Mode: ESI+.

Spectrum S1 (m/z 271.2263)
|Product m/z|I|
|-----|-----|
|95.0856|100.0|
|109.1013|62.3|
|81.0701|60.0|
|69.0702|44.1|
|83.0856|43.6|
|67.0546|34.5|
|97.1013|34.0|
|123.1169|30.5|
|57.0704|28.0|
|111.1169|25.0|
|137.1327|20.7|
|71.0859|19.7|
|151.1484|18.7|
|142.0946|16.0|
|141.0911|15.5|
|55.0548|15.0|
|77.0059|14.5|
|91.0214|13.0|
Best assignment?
The ion is C16H31O3+. Confidence 0.99. Observed at 261 s.
Chance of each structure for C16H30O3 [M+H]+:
- 9-Oxohexadecanoic acid, CCCCCCCC(=O)CCCCCCCC(=O)O, p=20%
- 10-keto palmitic acid, CCCCCCC(=O)CCCCCCCCC(=O)O, p=5%
- other, p=75%

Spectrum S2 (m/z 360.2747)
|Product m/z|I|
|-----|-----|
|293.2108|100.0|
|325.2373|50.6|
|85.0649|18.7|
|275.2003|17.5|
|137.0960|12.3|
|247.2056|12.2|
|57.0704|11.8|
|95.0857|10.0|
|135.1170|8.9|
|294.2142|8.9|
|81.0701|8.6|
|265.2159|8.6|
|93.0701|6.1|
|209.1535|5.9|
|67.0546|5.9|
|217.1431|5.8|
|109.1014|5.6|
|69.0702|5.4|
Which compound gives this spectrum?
Peaks explained: 325.2373 C19H33O4+, 293.2108 C18H29O3+. Ion C19H38NO5+, likely [M+NH4]+ of C19H34O5; structure open. Confidence 0.93. Observed at 247 s.

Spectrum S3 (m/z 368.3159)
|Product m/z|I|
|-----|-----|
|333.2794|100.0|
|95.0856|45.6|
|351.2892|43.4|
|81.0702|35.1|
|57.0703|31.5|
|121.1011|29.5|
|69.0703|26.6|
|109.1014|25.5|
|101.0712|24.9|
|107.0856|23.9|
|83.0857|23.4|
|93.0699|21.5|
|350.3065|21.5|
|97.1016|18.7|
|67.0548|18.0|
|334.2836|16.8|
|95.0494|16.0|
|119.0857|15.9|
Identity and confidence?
The ion is C22H42NO3+. Confidence 1.00. Observed at 259 s.

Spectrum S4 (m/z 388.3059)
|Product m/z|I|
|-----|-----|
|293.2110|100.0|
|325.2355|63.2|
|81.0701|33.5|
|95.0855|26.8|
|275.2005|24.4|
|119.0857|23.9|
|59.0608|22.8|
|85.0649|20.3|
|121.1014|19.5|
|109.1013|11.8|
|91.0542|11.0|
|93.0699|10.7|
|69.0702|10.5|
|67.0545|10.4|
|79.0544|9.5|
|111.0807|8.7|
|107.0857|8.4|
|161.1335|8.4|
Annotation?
Assigned ions: 293.2110 C18H29O3+, 275.2005 C18H27O2+, 119.0857 C9H11+, 95.0855 C7H11+, 85.0649 C5H9O+, 81.0701 C6H9+. The ion is C21H42NO5+. Confidence 0.94. Observed at 246 s.

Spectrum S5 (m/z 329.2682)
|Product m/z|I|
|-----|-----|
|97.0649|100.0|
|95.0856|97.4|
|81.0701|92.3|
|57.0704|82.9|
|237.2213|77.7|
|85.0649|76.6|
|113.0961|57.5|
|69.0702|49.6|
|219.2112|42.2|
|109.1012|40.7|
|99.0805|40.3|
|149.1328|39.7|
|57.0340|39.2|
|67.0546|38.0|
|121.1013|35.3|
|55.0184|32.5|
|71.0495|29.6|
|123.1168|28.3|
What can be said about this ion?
Fragment formulas: 97.0649 C6H9O+, 95.0856 C7H11+. Ion C19H37O4+, likely [M+H]+ of C19H36O4; structure open. Likely class: Glycerolipids. Confidence 0.96. Observed at 244 s.

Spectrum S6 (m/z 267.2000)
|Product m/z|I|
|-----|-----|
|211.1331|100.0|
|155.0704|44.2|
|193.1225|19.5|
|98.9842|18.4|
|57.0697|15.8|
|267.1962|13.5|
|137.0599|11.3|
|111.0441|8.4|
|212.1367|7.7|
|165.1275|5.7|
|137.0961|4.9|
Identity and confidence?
No confident match or formula. Observed at 261 s.

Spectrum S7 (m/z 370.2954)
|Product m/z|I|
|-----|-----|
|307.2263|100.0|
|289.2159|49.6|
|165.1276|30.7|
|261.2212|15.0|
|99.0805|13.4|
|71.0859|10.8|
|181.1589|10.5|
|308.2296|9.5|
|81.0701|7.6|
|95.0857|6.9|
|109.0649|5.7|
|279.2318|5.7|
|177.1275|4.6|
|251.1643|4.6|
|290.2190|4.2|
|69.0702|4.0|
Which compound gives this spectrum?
Peaks explained: 307.2263 C19H31O3+, 289.2159 C19H29O2+, 165.1276 C11H17O+. Ion C21H40NO4+, likely [M+NH4]+ of C21H36O4; structure open. Confidence 0.94. Observed at 254 s.

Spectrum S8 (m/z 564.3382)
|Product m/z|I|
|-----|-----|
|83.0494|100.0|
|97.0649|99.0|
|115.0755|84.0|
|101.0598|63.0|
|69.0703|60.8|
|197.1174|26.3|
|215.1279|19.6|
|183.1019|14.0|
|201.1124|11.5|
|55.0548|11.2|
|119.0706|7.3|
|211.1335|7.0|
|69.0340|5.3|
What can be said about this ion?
Fragments: 197.1174 C11H17O3+, 115.0755 C6H11O2+, 101.0598 C5H9O2+, 97.0649 C6H9O+, 83.0494 C5H7O+, 69.0703 C5H9+. Ion C27H50NO11+, likely [M+NH4]+ of C27H46O11; structure open. Likely class: Carboxylic acids and derivatives. Confidence 0.97. Observed at 251 s.

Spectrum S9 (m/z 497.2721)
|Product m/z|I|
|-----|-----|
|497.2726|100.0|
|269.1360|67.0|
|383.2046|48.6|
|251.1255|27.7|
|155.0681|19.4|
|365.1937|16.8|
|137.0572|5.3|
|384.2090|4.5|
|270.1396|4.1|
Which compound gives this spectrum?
Peaks explained: 365.1937 C18H30NaO6+, 269.1360 C12H22NaO5+, 251.1255 C12H20NaO4+, 155.0681 C6H12NaO3+, 137.0572 C6H10NaO2+. Ion C24H42NaO9+, likely [M+Na]+ of C24H42O9; structure open. Confidence 0.98. Observed at 249 s.

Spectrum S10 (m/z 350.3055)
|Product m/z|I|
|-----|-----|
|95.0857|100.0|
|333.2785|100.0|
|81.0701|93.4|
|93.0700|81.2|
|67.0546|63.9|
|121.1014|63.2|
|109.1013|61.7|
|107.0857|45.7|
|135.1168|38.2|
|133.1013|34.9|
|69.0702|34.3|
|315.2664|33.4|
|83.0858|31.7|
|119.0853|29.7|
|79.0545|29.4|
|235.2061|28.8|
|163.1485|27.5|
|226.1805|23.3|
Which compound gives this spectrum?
Assigned ions: 333.2785 C22H37O2+, 95.0857 C7H11+. The ion is C22H40NO2+. Confidence 1.00. Observed at 258 s.

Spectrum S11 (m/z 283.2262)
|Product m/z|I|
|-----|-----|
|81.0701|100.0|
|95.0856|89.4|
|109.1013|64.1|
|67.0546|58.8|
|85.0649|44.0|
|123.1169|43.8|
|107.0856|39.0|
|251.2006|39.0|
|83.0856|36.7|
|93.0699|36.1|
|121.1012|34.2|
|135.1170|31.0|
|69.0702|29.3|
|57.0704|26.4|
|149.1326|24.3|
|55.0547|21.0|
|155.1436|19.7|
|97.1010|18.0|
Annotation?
Assigned ions: 109.1013 C8H13+, 95.0856 C7H11+, 81.0701 C6H9+, 67.0546 C5H7+. The ion is C17H31O3+. Confidence 0.99. Observed at 261 s.

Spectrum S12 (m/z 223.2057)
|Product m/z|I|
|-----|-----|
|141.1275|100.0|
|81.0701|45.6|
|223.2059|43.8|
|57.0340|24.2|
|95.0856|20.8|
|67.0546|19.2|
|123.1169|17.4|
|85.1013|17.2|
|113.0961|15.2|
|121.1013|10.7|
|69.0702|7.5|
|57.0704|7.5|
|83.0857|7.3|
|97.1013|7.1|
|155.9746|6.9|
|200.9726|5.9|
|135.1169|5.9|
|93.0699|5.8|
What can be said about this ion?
The ion is C15H27O+. Confidence 1.00. Observed at 255 s.

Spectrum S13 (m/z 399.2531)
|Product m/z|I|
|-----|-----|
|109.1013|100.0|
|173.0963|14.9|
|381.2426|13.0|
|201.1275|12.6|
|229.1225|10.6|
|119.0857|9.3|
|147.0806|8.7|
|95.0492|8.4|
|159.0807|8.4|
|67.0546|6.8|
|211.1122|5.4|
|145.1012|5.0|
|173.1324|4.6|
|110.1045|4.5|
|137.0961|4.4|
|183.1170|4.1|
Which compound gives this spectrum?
Assigned ions: 173.0963 C12H13O+, 109.1013 C8H13+. The ion is C25H35O4+. Confidence 0.97. Observed at 242 s.

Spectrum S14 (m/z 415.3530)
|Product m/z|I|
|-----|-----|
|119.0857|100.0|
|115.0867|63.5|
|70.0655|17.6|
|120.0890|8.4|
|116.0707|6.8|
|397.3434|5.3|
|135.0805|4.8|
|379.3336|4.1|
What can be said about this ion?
Ion C23H47N2O4+, likely [M+H]+ of C23H46N2O4; structure open. Confidence 0.96. Observed at 251 s.
Chance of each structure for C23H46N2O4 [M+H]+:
- 3-hydroxyoctadecanoyl ornithine, CCCCCCCCCCCCCCCC(O)CC(=O)NC(CCCN)C(=O)O, p=19%
- other, p=81%

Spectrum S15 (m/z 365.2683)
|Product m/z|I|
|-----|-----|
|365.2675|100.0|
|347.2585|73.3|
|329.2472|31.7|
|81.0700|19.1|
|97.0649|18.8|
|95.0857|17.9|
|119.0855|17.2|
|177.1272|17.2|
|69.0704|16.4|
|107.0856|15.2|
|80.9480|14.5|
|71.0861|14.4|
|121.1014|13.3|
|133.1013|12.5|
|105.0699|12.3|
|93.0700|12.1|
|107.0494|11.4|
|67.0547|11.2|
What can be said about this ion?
Assigned ions: 347.2585 C22H35O3+, 329.2472 C22H33O2+, 119.0855 C9H11+, 97.0649 C6H9O+, 95.0857 C7H11+, 81.0700 C6H9+. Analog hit: Muronic acid | C=C1C(=O)OC(CCCCCCCCCCCCCC(C)=O)C1C(=O)O | [M+H]+ | delta -1.9793 | +CH2 -O. 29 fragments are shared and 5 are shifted. Ion C22H37O4+, neutral C22H36O4. The link is tentative. Observed at 258 s.

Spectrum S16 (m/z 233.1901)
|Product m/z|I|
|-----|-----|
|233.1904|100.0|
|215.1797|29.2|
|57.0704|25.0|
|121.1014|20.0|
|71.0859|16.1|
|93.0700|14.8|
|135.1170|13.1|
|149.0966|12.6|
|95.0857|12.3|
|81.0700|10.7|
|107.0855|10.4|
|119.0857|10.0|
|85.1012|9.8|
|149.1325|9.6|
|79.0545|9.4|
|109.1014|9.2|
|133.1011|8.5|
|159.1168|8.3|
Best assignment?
Assigned ions: 215.1797 C16H23+, 121.1014 C9H13+, 71.0859 C5H11+, 57.0704 C4H9+. The ion is C16H25O+. Confidence 1.00. Observed at 256 s.

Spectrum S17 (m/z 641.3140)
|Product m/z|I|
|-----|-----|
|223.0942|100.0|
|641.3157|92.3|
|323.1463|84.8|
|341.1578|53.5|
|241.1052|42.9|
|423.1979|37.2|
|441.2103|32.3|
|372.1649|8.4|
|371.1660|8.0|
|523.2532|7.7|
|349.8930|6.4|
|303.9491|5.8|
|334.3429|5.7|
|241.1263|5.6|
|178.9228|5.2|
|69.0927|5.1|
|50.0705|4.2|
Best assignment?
Main product ions: 323.1463 C15H24NaO6+, 241.1052 C10H18NaO5+, 223.0942 C10H16NaO4+. Ion C30H50NaO13+, likely [M+Na]+ of C30H50O13; structure open. Confidence 0.96. Observed at 256 s.

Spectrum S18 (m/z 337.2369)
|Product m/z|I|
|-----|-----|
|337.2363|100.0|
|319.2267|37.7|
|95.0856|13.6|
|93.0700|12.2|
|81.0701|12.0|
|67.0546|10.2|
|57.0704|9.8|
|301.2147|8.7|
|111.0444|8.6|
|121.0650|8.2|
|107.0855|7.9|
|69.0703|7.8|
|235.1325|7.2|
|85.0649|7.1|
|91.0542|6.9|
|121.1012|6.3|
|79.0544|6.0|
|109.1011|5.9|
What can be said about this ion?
The ion is C20H33O4+. Confidence 1.00. Observed at 250 s.

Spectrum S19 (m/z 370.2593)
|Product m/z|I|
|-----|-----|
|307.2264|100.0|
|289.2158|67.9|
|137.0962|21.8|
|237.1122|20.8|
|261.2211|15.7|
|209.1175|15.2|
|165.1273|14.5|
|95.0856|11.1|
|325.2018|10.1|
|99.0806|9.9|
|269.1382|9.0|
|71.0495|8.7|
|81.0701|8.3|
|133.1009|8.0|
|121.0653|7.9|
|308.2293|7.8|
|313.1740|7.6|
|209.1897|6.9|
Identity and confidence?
Peaks explained: 307.2264 C19H31O3+, 289.2158 C19H29O2+, 261.2211 C18H29O+, 137.0962 C9H13O+. Ion C20H36NO5+, likely [M+NH4]+ of C20H32O5; structure open. Confidence 0.93. Observed at 253 s.

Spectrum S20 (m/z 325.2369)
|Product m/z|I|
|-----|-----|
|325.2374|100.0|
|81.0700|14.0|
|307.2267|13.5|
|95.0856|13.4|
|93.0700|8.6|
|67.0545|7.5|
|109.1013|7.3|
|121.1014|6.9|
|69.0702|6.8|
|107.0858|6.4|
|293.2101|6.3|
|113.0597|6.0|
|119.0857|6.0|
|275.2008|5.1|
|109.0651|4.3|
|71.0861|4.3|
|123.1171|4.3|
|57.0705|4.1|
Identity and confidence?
Main product ions: 307.2267 C19H31O3+, 95.0856 C7H11+, 81.0700 C6H9+. The ion is C19H33O4+. Confidence 1.00. Observed at 249 s.

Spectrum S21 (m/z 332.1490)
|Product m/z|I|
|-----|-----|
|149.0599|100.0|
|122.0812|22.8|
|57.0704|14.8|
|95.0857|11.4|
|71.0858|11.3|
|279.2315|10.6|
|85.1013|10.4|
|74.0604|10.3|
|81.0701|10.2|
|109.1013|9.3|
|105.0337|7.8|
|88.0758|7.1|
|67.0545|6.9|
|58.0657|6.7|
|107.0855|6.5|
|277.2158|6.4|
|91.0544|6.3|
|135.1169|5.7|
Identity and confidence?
Main product ions: 149.0599 C9H9O2+, 57.0704 C4H9+. The ion is C18H22NO5+. Confidence 0.95. Observed at 244 s.

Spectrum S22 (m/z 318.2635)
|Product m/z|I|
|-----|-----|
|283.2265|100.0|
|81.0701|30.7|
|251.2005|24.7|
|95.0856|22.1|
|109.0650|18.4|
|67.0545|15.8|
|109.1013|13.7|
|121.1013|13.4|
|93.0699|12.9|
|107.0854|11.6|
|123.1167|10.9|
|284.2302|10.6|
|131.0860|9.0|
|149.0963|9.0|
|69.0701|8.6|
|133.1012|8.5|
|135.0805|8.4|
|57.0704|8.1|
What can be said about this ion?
Fragments: 283.2265 C17H31O3+, 251.2005 C16H27O2+, 81.0701 C6H9+. Ion C17H36NO4+, likely [M+NH4]+ of C17H32O4; structure open. Confidence 0.96. Observed at 261 s.

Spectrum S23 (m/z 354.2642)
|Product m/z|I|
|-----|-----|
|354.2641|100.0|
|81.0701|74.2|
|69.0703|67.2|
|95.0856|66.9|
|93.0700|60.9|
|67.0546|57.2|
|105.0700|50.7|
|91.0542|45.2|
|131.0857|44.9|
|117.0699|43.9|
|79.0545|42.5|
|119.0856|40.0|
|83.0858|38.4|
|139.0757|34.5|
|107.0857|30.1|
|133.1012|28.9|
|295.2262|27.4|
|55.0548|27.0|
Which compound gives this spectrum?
Assigned ions: 105.0700 C8H9+, 95.0856 C7H11+, 93.0700 C7H9+, 81.0701 C6H9+, 69.0703 C5H9+, 67.0546 C5H7+. The ion is C20H36NO4+. Confidence 1.00. Observed at 248 s.

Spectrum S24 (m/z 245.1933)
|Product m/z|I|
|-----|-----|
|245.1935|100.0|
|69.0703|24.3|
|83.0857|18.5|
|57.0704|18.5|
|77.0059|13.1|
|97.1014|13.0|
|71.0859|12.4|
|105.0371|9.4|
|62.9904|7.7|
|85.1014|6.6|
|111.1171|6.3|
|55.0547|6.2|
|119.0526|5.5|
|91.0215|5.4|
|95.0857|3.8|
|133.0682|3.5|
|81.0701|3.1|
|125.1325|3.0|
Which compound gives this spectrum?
Fragment formulas: 83.0857 C6H11+, 69.0703 C5H9+. Ion C14H29OS+, likely [M+H]+ of C14H28OS; structure open. Confidence 0.80. Observed at 249 s.

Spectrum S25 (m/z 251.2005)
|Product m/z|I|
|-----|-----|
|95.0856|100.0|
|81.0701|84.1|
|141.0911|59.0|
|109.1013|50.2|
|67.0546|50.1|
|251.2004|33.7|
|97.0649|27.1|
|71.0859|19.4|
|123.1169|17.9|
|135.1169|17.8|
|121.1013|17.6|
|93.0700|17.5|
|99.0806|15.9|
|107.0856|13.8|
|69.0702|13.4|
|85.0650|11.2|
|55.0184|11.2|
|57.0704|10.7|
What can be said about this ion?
Main product ions: 141.0911 C8H13O2+, 109.1013 C8H13+, 97.0649 C6H9O+, 95.0856 C7H11+, 81.0701 C6H9+, 67.0546 C5H7+. The ion is C16H27O2+. Confidence 1.00. Observed at 252 s.

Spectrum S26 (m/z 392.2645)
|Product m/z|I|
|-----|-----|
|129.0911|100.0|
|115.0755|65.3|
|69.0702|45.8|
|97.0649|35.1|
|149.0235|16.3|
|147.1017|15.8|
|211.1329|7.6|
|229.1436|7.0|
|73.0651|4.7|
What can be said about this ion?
Assigned ions: 129.0911 C7H13O2+, 115.0755 C6H11O2+, 97.0649 C6H9O+, 69.0702 C5H9+. Ion C19H38NO7+, likely [M+NH4]+ of C19H34O7; structure open. Confidence 0.99. Observed at 247 s.

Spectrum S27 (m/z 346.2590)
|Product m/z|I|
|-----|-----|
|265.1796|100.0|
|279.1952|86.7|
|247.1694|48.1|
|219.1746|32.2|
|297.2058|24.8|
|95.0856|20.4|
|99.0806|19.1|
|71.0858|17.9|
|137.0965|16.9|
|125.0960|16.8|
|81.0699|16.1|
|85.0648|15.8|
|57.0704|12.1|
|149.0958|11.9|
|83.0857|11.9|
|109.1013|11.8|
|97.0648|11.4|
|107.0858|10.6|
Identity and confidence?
Fragment formulas: 279.1952 C17H27O3+, 265.1796 C16H25O3+. Ion C18H36NO5+, likely [M+NH4]+ of C18H32O5; structure open. Confidence 0.99. Observed at 260 s.

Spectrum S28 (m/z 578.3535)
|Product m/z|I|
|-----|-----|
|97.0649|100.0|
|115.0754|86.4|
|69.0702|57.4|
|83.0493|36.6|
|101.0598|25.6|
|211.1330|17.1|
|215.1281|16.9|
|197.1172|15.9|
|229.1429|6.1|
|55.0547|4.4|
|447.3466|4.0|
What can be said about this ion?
Main product ions: 115.0754 C6H11O2+, 97.0649 C6H9O+, 69.0702 C5H9+. Ion C28H52NO11+, likely [M+NH4]+ of C28H48O11; structure open. Confidence 0.96. Observed at 259 s.

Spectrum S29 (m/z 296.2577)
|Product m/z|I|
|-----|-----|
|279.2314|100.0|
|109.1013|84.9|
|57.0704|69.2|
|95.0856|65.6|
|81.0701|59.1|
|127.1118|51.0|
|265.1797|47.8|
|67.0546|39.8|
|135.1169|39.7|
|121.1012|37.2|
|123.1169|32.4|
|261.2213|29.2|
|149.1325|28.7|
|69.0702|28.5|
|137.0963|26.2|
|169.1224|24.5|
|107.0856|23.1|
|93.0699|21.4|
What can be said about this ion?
Assigned ions: 279.2314 C18H31O2+, 109.1013 C8H13+, 57.0704 C4H9+. The ion is C18H34NO2+. Confidence 1.00. Observed at 259 s.

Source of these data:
Source given for the study: environmental samples
Acquired on: Q Exactive
Preparation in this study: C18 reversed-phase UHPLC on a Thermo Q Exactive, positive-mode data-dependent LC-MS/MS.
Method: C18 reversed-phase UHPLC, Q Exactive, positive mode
Project: EMP 500 Metabolomics
